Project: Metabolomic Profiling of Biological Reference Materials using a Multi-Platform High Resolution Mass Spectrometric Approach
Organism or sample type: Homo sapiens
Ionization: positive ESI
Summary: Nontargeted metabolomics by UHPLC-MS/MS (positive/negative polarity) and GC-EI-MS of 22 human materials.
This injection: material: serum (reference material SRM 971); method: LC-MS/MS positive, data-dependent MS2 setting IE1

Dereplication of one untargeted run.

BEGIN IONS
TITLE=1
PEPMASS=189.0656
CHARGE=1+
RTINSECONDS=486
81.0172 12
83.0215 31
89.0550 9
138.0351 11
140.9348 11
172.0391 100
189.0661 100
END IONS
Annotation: Likely formula C10H8N2O2 ([M+H]+, ion C10H9N2O2+). Confidence 0.96.
Peak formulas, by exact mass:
  189.0661 = precursor
  172.0391 = C10H6NO2+

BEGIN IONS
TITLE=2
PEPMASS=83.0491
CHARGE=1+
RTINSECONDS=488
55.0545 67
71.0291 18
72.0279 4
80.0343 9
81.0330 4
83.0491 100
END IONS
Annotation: Composition C5H7O+; not identified further. Confidence 0.99.
Peak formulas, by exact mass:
  83.0491 = precursor
  55.0545 = C4H7+

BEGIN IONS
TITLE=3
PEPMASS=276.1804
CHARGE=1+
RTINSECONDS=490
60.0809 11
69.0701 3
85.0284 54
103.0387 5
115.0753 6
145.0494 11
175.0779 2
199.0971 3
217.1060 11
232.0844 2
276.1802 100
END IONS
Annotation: Lipid: CAR 6:0;O (C13H25NO5, [M+H]+).
Peak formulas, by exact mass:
  276.1802 = precursor
  199.0971 = C10H15O4+
  145.0494 = C6H9O4+
  115.0753 = C6H11O2+
  103.0387 = C4H7O3+
  85.0284 = C4H5O2+
  69.0701 = C5H9+
  60.0809 = C3H10N+

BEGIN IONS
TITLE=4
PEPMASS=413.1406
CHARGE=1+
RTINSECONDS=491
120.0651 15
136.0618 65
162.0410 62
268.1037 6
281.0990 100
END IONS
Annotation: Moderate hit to N6-Threonylcarbamoyladenosine, C(=O)(O)C(NC(=O)Nc1ncnc2c1ncn2C1OC(CO)C(O)C1O)C(C)O; C15H20N6O8 as [M+H]+. The formula is firmer than the structure. Class: Purine nucleosides.
Peak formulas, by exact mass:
  281.0990 = C10H13N6O4+
  268.1037 = C10H14N5O4+
  162.0410 = C6H4N5O+
  136.0618 = C5H6N5+
  120.0651 = C4H10NO3+

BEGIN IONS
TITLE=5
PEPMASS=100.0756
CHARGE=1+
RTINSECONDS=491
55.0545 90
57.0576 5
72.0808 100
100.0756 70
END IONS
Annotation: Composition C5H10NO+; not identified further. Confidence 1.00.
Peak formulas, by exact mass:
  100.0756 = precursor
  72.0808 = C4H10N+
  55.0545 = C4H7+

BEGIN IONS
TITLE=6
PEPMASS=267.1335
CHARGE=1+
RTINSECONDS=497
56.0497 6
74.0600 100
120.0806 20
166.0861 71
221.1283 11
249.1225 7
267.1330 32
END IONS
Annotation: [M+H]+, C13H18N2O4, CC(O)C(N)C(=O)NC(Cc1ccccc1)C(=O)O, H-Thr-Phe-OH [level 2]. Belongs to Organic acids and derivatives / Carboxylic acids and derivatives.
Peak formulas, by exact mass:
  267.1330 = precursor
  249.1225 = C13H17N2O3+
  221.1283 = C12H17N2O2+
  166.0861 = C9H12NO2+ (piece *NC(Cc1ccccc1)C(=O)O)
  120.0806 = C8H10N+ phenylalanine immonium
  74.0600 = C3H8NO+
  56.0497 = C3H6N+

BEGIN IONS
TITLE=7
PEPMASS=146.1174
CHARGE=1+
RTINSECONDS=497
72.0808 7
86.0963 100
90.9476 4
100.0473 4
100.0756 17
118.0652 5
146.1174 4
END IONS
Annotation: Composition C7H16NO2+; not identified further. Class: Carboxylic acids and derivatives. Confidence 1.00.
Peak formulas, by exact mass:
  146.1174 = precursor
  100.0756 = C5H10NO+
  86.0963 = C5H12N+
  72.0808 = C4H10N+

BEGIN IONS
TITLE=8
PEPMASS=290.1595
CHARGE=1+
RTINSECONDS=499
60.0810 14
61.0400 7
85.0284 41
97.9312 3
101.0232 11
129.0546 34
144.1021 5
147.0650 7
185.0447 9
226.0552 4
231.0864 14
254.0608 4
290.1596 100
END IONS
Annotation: Lipid: CAR 6:1;O2 (C13H23NO6, [M+H]+).
Peak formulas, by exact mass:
  290.1596 = precursor
  231.0864 = C10H15O6+
  147.0650 = C6H11O4+
  144.1021 = C7H14NO2+
  129.0546 = C6H9O3+
  101.0232 = C4H5O3+
  85.0284 = C4H5O2+
  60.0810 = C3H10N+

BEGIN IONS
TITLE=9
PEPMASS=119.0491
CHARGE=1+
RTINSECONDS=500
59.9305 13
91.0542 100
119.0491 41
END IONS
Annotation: Composition C8H7O+; not identified further. Possibly formed in the source. Confidence 0.99.
Peak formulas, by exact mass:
  119.0491 = precursor
  91.0542 = C7H7+

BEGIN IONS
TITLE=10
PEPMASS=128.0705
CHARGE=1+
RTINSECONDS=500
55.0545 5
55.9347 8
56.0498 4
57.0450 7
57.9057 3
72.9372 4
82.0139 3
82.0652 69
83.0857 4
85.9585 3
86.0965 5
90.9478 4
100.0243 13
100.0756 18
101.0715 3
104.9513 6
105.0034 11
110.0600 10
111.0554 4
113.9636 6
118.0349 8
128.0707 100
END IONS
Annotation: Composition C6H10NO2+; not identified further. Class: Carboxylic acids and derivatives. Confidence 0.99.
Peak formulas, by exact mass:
  128.0707 = precursor
  110.0600 = C6H8NO+
  100.0756 = C5H10NO+
  82.0652 = C5H8N+
  56.0498 = C3H6N+
  55.0545 = C4H7+

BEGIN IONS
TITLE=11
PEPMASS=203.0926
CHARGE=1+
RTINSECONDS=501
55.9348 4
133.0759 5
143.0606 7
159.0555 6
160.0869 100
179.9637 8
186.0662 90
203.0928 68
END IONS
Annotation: Likely formula C10H10N4O ([M+H]+, ion C10H11N4O+). Confidence 0.88.
Peak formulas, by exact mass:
  203.0928 = precursor
  186.0662 = C10H8N3O+
  160.0869 = C9H10N3+
  159.0555 = C9H7N2O+
  143.0606 = C9H7N2+
  133.0759 = C8H9N2+

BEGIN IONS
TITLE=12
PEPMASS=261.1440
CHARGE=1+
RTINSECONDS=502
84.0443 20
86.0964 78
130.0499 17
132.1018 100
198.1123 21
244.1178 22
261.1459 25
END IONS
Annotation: [M+H]+ of gamma-Glutamylleucine (C11H20N2O5); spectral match. CC(C)CC(NC(=O)CCC(N)C(=O)O)C(=O)O Regioisomers cannot be ruled out by MS2. Class: Carboxylic acids and derivatives.
Peak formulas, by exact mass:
  261.1459 = precursor
  244.1178 = C11H18NO5+
  198.1123 = C10H16NO3+
  132.1018 = C6H14NO2+
  130.0499 = C5H8NO3+
  86.0964 = C5H12N+
  84.0443 = C4H6NO+

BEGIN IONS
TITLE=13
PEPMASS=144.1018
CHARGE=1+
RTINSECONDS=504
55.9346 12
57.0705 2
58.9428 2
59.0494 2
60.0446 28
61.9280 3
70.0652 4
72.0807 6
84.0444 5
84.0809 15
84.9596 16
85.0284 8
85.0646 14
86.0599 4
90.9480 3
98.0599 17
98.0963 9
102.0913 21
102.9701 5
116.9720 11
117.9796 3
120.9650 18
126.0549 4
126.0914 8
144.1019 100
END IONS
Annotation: Composition C7H14NO2+; not identified further. Confidence 0.98.
Peak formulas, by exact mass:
  144.1019 = precursor
  126.0914 = C7H12NO+
  102.0913 = C5H12NO+
  98.0963 = C6H12N+
  98.0599 = C5H8NO+
  86.0599 = C4H8NO+
  85.0646 = C5H9O+
  85.0284 = C4H5O2+
  84.0809 = C5H10N+
  84.0444 = C4H6NO+
  72.0807 = C4H10N+
  70.0652 = C4H8N+
  60.0446 = C2H6NO+
  59.0494 = C3H7O+
  57.0705 = C4H9+

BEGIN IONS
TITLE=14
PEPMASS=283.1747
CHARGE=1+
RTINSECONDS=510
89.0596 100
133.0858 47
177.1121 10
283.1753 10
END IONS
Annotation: Putatively Hexaethylene glycol (C12H26O7, [M+H]+): C(COCCOCCOCCO)OCCOCCO. (Organic oxygen compounds / Organooxygen compounds).
Peak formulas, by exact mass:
  283.1753 = precursor
  177.1121 = C8H17O4+ (piece *CCOCCOCCOCCO)
  133.0858 = C6H13O3+ (piece *CCOCCOCCO)
  89.0596 = C4H9O2+ (piece *CCOCCO)

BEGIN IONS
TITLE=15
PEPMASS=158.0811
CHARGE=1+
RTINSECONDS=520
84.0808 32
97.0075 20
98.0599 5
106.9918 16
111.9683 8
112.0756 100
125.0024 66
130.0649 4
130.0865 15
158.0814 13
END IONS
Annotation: Composition C7H12NO3+; not identified further. Confidence 0.98.
Peak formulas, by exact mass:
  158.0814 = precursor
  130.0865 = C6H12NO2+
  112.0756 = C6H10NO+
  98.0599 = C5H8NO+
  84.0808 = C5H10N+

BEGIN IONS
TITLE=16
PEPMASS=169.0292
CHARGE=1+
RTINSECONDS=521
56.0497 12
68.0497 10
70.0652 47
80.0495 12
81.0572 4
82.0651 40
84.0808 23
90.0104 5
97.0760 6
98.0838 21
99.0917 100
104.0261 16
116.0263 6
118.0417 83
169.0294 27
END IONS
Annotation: Composition C5H11Cl2N2+; not identified further. Possibly formed in the source. Confidence 0.95.
Peak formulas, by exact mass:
  169.0294 = precursor
  118.0417 = C5H9ClN+
  104.0261 = C4H7ClN+
  99.0917 = C5H11N2+
  90.0104 = C3H5ClN+
  84.0808 = C5H10N+
  82.0651 = C5H8N+
  70.0652 = C4H8N+
  68.0497 = C4H6N+
  56.0497 = C3H6N+

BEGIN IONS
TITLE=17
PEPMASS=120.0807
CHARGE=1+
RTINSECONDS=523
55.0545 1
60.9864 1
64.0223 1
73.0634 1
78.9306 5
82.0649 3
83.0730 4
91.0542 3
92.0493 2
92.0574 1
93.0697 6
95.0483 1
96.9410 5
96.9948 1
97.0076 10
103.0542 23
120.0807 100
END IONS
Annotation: Composition C8H10N+; not identified further. Confidence 1.00.
Peak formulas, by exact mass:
  120.0807 = precursor
  103.0542 = C8H7+
  93.0697 = C7H9+
  92.0493 = C6H6N+
  91.0542 = C7H7+
  82.0649 = C5H8N+
  55.0545 = C4H7+

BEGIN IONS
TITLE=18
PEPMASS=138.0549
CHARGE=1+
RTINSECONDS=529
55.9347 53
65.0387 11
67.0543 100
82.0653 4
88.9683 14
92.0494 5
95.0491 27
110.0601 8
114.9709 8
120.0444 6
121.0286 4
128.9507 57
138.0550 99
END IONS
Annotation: Composition C7H8NO2+; not identified further. Confidence 1.00.
Peak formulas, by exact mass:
  138.0550 = precursor
  121.0286 = C7H5O2+
  120.0444 = C7H6NO+
  110.0601 = C6H8NO+
  95.0491 = C6H7O+
  92.0494 = C6H6N+
  82.0653 = C5H8N+
  67.0543 = C5H7+
  65.0387 = C5H5+

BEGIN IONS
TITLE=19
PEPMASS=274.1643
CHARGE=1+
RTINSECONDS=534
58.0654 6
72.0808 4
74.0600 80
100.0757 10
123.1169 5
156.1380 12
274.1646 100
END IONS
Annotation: Likely formula C13H23NO5 ([M+H]+, ion C13H24NO5+). Class: Piperidines. Confidence 0.99.
Peak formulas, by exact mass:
  274.1646 = precursor
  156.1380 = C9H18NO+
  123.1169 = C9H15+
  100.0757 = C5H10NO+
  74.0600 = C3H8NO+
  72.0808 = C4H10N+
  58.0654 = C3H8N+
Candidates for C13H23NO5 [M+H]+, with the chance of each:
  CC1(C)CC(OC(=O)CCC(=O)O)CC(C)(C)N1O, p=0.42
  CC(C(=O)O)C(=O)OC1CC(C)(C)N(O)C(C)(C)C1, p=0.17
  CC1(C)CCC(OC(=O)CCC(=O)O)C(C)(C)N1O, p=0.06
  1-O-ethyl 2-O-(1-hydroxy-2,2,6,6-tetramethylpiperidin-4-yl), CCOC(=O)C(=O)OC1CC(C)(C)N(O)C(C)(C)C1, p=0.05
  CC1(C)C(O)CCN(OC(=O)CCC(=O)O)C1(C)C, p=0.05
  not listed, p=0.25

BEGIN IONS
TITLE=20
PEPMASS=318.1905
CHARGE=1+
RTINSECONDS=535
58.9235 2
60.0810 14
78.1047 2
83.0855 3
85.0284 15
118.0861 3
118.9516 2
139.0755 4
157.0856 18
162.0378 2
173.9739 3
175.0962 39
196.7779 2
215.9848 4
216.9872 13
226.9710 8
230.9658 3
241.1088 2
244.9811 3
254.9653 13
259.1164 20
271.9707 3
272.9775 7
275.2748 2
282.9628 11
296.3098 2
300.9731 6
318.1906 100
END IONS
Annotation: Likely formula C15H27NO6 ([M+H]+, ion C15H28NO6+). Confidence 0.98.
Peak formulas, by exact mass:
  318.1906 = precursor
  175.0962 = C8H15O4+
  157.0856 = C8H13O3+
  139.0755 = C8H11O2+
  118.0861 = C5H12NO2+
  85.0284 = C4H5O2+
  83.0855 = C6H11+
  60.0810 = C3H10N+

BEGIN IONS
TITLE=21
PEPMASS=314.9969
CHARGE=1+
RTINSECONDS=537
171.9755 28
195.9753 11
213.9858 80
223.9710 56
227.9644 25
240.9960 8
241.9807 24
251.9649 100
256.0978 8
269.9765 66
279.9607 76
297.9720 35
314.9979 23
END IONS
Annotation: Likely formula C11H11BrN2O4 ([M+H]+, ion C11H12BrN2O4+). Confidence 0.98.
Peak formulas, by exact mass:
  314.9979 = precursor
  279.9607 = C11H7BrNO3+
  269.9765 = C10H9BrNO3+
  251.9649 = C10H7BrNO2+
  241.9807 = C9H9BrNO2+
  227.9644 = C8H7BrNO2+
  223.9710 = C9H7BrNO+
  213.9858 = C8H9BrNO+
  195.9753 = C8H7BrN+
  171.9755 = C6H7BrN+
Candidates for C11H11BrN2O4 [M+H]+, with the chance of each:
  NC(CC(=O)c1ccc(Br)cc1NC=O)C(=O)O (in silico), p=0.12
  NC(CC(=O)c1cc(Br)ccc1NC=O)C(=O)O (in silico), p=0.03
  not listed, p=0.85

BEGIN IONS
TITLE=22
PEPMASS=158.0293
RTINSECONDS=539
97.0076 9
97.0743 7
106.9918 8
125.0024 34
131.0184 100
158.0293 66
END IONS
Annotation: Not annotated.
